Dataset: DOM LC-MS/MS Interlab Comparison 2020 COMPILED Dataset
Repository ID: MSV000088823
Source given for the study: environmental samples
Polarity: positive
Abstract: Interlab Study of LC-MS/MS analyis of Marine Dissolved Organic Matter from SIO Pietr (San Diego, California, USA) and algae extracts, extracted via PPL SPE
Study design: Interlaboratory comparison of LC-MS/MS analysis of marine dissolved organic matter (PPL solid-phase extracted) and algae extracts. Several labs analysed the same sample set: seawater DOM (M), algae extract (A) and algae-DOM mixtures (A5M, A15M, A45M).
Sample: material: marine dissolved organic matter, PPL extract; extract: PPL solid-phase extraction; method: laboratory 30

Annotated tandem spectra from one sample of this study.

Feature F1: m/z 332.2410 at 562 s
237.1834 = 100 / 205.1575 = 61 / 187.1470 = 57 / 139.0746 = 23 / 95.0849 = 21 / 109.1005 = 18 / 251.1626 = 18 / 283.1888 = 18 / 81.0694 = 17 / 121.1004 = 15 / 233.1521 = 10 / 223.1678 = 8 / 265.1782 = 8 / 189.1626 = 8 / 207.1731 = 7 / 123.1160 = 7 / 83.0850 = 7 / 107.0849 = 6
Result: Ion formula C17H34NO5+; adduct and structure open.

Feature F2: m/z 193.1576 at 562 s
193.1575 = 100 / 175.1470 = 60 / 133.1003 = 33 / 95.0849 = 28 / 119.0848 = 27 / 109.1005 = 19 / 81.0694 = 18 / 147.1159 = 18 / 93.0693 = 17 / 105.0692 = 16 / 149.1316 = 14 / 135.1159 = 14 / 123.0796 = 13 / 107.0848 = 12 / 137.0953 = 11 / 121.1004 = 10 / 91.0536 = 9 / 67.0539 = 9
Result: Assigned ions: 175.1470 C13H19+, 133.1003 C10H13+, 119.0848 C9H11+, 109.1005 C8H13+, 95.0849 C7H11+, 81.0694 C6H9+. Level 3: related to the [M+H-2H2O]+ ion of 12-Hydroxy lauric acid, O=C(O)CCCCCCCCCCCO, with +C (+12.0000 Da). Ion formula C13H21O+.

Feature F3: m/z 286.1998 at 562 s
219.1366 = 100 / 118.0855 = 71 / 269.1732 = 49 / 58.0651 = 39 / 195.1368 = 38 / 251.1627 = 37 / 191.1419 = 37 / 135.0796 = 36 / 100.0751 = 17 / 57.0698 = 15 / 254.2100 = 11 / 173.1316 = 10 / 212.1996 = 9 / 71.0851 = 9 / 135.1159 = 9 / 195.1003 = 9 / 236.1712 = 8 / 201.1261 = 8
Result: Ion formula C15H28NO4+; adduct and structure open.

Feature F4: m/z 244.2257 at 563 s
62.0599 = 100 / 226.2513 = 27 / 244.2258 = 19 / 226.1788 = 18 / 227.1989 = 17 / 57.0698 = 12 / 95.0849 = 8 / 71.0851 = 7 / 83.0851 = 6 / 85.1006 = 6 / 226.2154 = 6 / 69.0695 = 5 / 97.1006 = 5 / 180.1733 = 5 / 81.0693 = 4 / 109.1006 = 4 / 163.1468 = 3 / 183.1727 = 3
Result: Fragment formulas: 227.1989 C14H27O2+, 62.0599 C2H8NO+, 57.0698 C4H9+. Level 3: NAE 12:0 | C14H29NO2 | [M+H]+. Branching and the place of the chain on the backbone are not determined.

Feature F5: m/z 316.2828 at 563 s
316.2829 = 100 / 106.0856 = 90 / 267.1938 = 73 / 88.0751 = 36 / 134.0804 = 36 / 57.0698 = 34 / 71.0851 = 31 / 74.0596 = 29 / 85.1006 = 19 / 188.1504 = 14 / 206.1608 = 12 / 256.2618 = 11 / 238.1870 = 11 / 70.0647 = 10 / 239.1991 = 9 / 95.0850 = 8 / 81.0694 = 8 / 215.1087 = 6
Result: Fragments: 256.2618 C16H34NO+, 85.1006 C6H13+, 71.0851 C5H11+, 57.0698 C4H9+. Ion formula C18H38NO3+; adduct and structure open.

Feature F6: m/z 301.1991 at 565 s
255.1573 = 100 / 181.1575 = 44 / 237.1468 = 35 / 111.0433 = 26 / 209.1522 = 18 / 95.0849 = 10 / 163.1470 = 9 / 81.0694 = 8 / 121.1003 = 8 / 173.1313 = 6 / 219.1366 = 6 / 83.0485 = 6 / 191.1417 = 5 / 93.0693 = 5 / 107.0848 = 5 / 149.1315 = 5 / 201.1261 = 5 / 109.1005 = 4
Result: Fragments: 255.1573 C14H23O4+, 237.1468 C14H21O3+, 181.1575 C12H21O+. Ion C16H29O5+, likely [M+H]+ of C16H28O5; structure open.

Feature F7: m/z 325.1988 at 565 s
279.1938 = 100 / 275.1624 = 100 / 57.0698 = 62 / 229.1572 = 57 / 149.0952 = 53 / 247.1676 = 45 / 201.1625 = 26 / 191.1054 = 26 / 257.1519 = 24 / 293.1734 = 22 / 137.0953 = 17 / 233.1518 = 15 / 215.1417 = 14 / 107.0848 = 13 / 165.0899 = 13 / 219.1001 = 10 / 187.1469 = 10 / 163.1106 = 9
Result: Fragment formulas: 279.1938 C17H27O3+, 275.1624 C17H23O3+. Ion formula C18H29O5+; adduct and structure open.

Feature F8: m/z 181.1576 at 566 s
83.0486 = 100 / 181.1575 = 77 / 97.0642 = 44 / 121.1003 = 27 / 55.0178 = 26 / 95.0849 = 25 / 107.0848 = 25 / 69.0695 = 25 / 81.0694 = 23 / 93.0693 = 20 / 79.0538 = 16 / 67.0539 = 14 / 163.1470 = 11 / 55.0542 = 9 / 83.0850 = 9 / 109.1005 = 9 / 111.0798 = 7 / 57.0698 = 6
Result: Assigned ions: 97.0642 C6H9O+, 83.0486 C5H7O+. Ion formula C12H21O+; adduct and structure open.
